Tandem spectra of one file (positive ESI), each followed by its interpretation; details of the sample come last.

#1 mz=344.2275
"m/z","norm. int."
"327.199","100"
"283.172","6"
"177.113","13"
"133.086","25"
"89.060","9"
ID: Best structure, with high confidence: heptaethylene glycol, OCCOCCOCCOCCOCCOCCOCCO (C14H30O8, [M+NH4]+). Estimated probability 0.96. Eluted at 10.9 min.
Peak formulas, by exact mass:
327.199 C14H31O8+
283.172 C12H27O7+
177.113 C8H17O4+
133.086 C6H13O3+
89.060 C4H9O2+
Possible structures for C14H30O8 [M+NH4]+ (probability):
heptaethylene glycol, OCCOCCOCCOCCOCCOCCOCCO: 96%
none of these: 4%

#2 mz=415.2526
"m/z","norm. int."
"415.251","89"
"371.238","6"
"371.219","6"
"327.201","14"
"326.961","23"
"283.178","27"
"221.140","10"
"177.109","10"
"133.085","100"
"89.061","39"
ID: C18H38O10, [M+H]+: Nonaethylene glycol or an isomer (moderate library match). OCCOCCOCCOCCOCCOCCOCCOCCOCCO. Eluted at 11.7 min.
Peak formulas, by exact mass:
415.251 C18H39O10+ (precursor)
327.201 C14H31O8+
283.178 C12H27O7+
221.140 C10H21O5+
133.085 C6H13O3+
89.061 C4H9O2+

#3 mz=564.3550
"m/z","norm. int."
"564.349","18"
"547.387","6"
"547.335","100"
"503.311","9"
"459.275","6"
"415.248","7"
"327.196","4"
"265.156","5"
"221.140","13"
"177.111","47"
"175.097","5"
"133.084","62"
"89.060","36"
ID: Tentative: dodecaethylene glycol (C24H50O13, [M+NH4]+), C(COCCOCCOCCOCCOCCOCCOCCO)OCCOCCOCCOCCO, or a close isomer. Eluted at 12.5 min.
Peak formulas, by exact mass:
547.335 C24H51O13+
221.140 C10H21O5+
177.111 C8H17O4+
175.097 C8H15O4+
133.084 C6H13O3+
89.060 C4H9O2+

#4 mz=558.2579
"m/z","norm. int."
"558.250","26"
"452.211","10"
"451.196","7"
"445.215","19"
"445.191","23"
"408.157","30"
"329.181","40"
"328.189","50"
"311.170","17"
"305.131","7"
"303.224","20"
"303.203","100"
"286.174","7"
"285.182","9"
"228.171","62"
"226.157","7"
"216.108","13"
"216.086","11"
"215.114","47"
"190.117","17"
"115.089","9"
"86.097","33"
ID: No annotation. Eluted at 13.5 min.

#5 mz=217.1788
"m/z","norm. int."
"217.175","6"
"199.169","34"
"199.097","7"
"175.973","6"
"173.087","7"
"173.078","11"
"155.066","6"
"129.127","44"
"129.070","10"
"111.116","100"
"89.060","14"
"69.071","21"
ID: Likely formula C12H24O3 ([M+H]+, ion C12H25O3+). Estimated probability 0.94. Eluted at 13.5 min.
Peak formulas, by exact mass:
199.169 C12H23O2+
129.127 C8H17O+
111.116 C8H15+
69.071 C5H9+
Possible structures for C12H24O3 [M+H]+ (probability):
CC(C)C(=O)OCC(C)(C)C(O)C(C)C: 20%
3-hydroxy-2,4,4-trimethylpentyl 2-methylpropanoate, CC(C)C(=O)OCC(C)C(O)C(C)(C)C: 3%
Propanoic acid, 2-methyl-, 2-ethyl-3-hydroxyhexyl ester, CCCC(O)C(CC)COC(=O)C(C)C: 3%
none of these: 74%

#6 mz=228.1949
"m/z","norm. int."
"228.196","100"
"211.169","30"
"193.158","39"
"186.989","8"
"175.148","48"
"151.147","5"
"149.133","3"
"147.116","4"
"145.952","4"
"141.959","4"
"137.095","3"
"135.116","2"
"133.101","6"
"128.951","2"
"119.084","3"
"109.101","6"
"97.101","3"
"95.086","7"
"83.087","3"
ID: Composition C13H26NO2+; not identified further. Class: Fatty Acyls. Estimated probability 1.00. Eluted at 17.0 min.
Peak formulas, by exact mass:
228.196 C13H26NO2+ (precursor)
211.169 C13H23O2+
193.158 C13H21O+
175.148 C13H19+
151.147 C11H19+
149.133 C11H17+
147.116 C11H15+
135.116 C10H15+
133.101 C10H13+
109.101 C8H13+
97.101 C7H13+
95.086 C7H11+
83.087 C6H11+

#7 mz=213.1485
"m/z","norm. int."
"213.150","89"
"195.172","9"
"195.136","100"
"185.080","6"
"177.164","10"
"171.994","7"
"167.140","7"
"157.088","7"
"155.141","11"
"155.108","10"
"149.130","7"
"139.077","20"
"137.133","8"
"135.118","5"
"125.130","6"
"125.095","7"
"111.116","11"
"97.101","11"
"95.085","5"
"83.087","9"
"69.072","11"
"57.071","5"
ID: Best ion formula, uncertain: C12H21O3+. Estimated probability 0.86. Eluted at 18.2 min.
Peak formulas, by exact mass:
213.150 C12H21O3+ (precursor)
195.136 C12H19O2+
155.108 C9H15O2+
139.077 C8H11O2+
137.133 C10H17+
135.118 C10H15+
125.095 C8H13O+
111.116 C8H15+
97.101 C7H13+
95.085 C7H11+
83.087 C6H11+
69.072 C5H9+
57.071 C4H9+

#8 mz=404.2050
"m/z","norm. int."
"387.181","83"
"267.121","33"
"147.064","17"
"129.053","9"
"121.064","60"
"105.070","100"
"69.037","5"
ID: Likely formula C22H26O6 ([M+NH4]+, ion C22H30NO6+). Estimated probability 0.99. Eluted at 18.4 min.
Peak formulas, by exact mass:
387.181 C22H27O6+
267.121 C14H19O5+
147.064 C6H11O4+
129.053 C6H9O3+
121.064 C8H9O+
105.070 C8H9+
Possible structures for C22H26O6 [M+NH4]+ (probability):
Cc1ccc(C2OC3COC(c4ccc(C)cc4)OC3C(C(O)CO)O2)cc1: 47%
Cc1cccc(C2OC3COC(c4cccc(C)c4)OC3C(C(O)CO)O2)c1: 6%
Cc1ccccc1C1OC2COC(c3ccccc3C)OC2C(C(O)CO)O1: 5%
Cc1ccc(C2OCC(C3OC(c4ccc(C)cc4)OC3C(O)CO)O2)cc1: 4%
none of these: 38%

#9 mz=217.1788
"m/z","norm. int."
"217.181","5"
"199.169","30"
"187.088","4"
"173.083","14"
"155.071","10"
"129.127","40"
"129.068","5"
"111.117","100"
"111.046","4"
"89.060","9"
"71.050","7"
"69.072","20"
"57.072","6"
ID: Likely formula C12H24O3 ([M+H]+, ion C12H25O3+). Estimated probability 0.94. Eluted at 19.3 min.
Peak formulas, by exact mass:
217.181 C12H25O3+ (precursor)
199.169 C12H23O2+
129.127 C8H17O+
111.117 C8H15+
71.050 C4H7O+
69.072 C5H9+
57.072 C4H9+
Possible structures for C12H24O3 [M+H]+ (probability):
CC(C)C(=O)OCC(C)(C)C(O)C(C)C: 20%
3-hydroxy-2,4,4-trimethylpentyl 2-methylpropanoate, CC(C)C(=O)OCC(C)C(O)C(C)(C)C: 3%
Propanoic acid, 2-methyl-, 2-ethyl-3-hydroxyhexyl ester, CCCC(O)C(CC)COC(=O)C(C)C: 3%
none of these: 74%

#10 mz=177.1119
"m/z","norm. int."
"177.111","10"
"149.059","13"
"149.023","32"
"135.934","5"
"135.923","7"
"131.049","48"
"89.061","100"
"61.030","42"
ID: Composition C8H17O4+; not identified further. Estimated probability 1.00. Eluted at 19.3 min.
Peak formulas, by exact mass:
177.111 C8H17O4+ (precursor)
89.061 C4H9O2+
61.030 C2H5O2+

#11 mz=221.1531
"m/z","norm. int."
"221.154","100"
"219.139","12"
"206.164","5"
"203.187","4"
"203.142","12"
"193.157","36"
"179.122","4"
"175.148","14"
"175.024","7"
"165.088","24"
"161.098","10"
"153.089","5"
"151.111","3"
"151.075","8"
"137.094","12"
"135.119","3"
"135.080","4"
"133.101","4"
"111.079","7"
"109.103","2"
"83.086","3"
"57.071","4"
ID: Likely formula C14H20O2 ([M+H]+, ion C14H21O2+). Estimated probability 0.93. Eluted at 19.4 min.
Peak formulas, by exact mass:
221.154 C14H21O2+ (precursor)
203.142 C14H19O+
193.157 C13H21O+
175.148 C13H19+
161.098 C11H13O+
151.111 C10H15O+
151.075 C9H11O2+
135.119 C10H15+
135.080 C9H11O+
133.101 C10H13+
109.103 C8H13+
83.086 C6H11+
57.071 C4H9+
Possible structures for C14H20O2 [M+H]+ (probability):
2,6-Di-tert-butyl-1,4-benzoquinone, CC(C)(C)C1=CC(=O)C=C(C(C)(C)C)C1=O: 5%
3,5-Di-tert-butyl-o-benzoquinone, CC(C)(C)C1=CC(=O)C(=O)C(C(C)(C)C)=C1: 5%
2,3,5-trimethyl-6-pentylcyclohexa-2,5-diene-1,4-dione, CCCCCC1=C(C)C(=O)C(C)=C(C)C1=O: 4%
CC1(C)CCCC2(C)C(=O)C(C=O)=CCC12: 4%
CCCCC=C1OC(=O)C2=C1CCC(C)C2: 3%
none of these: 79%

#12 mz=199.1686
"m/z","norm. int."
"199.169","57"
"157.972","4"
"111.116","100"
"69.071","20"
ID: Composition C12H23O2+; not identified further. Estimated probability 0.92. Eluted at 19.4 min.
Peak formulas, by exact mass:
199.169 C12H23O2+ (precursor)
111.116 C8H15+
69.071 C5H9+

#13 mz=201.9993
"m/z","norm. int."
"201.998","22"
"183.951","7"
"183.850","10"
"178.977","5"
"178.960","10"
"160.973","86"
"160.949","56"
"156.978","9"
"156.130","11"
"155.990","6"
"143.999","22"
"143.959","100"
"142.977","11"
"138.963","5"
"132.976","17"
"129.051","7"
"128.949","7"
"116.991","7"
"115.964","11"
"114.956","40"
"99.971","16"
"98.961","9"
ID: Unknown. Eluted at 19.5 min.

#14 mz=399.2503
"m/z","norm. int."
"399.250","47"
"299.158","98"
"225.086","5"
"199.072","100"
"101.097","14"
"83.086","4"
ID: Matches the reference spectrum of Tri(butoxyethyl)phosphate. Formula C18H39O7P, ion [M+H]+, structure CCCCOCCOP(=O)(OCCOCCCC)OCCOCCCC. Eluted at 21.2 min.
Peak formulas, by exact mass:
399.250 C18H40O7P+ (precursor)
199.072 C6H16O5P+
101.097 C6H13O+
83.086 C6H11+

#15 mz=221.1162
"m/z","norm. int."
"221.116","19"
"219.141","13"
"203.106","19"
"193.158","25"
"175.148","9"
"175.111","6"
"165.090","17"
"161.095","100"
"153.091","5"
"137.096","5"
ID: Composition C13H17O3+; not identified further. Estimated probability 1.00. Eluted at 21.5 min.
Peak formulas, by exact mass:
221.116 C13H17O3+ (precursor)
203.106 C13H15O2+
175.111 C12H15O+
165.090 C10H13O2+
161.095 C11H13O+
153.091 C9H13O2+
137.096 C9H13O+

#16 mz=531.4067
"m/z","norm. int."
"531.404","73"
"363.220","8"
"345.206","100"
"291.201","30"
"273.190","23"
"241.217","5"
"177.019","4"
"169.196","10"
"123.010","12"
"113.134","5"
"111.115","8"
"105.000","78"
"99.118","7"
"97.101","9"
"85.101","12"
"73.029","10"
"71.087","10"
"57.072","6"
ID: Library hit: C(CCCC)CCCCCCCOC(=O)CCSCCC(=O)OCCCCCCC(O)CCCCC; C30H58O5S; [M+H]+. Chain isomers are possible. Eluted at 27.5 min.
Peak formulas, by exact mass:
531.404 C30H59O5S+ (precursor)
363.220 C18H35O5S+
291.201 C15H31O3S+
273.190 C15H29O2S+
241.217 C15H29O2+
169.196 C12H25+
113.134 C8H17+
111.115 C8H15+
105.000 C3H5O2S+
99.118 C7H15+
97.101 C7H13+
85.101 C6H13+
73.029 C3H5O2+
71.087 C5H11+

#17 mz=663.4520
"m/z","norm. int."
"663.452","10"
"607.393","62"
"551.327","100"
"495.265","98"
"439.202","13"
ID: [M+H]+, C42H63O4P, c1(C(C)(C)C)ccc(OP(=O)(Oc2ccc(C(C)(C)C)cc2C(C)(C)C)Oc2ccc(C(C)(C)C)cc2C(C)(C)C)c(C(C)(C)C)c1, Tris(2,4-di-tert-butylphenyl)phosphate [level 2] No standard was run, so an isomer is possible. Eluted at 29.0 min.
Peak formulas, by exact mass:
663.452 C42H64O4P+ (precursor)
607.393 C38H56O4P+
551.327 C34H48O4P+
495.265 C30H40O4P+
439.202 C26H32O4P+

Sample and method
MS platform: TripleTOF 5600
Study design: Aspergillus sydowii was grown at optimal (1 M) and saturated (5.13 M) NaCl to study the metabolome under hypersaline stress. Culture supernatants were compared with their matching salt media controls without the fungus.
Sample: run type: blank; method: TripleTOF 5600+ positive, Phenyl-Hexyl nanoLC
Title: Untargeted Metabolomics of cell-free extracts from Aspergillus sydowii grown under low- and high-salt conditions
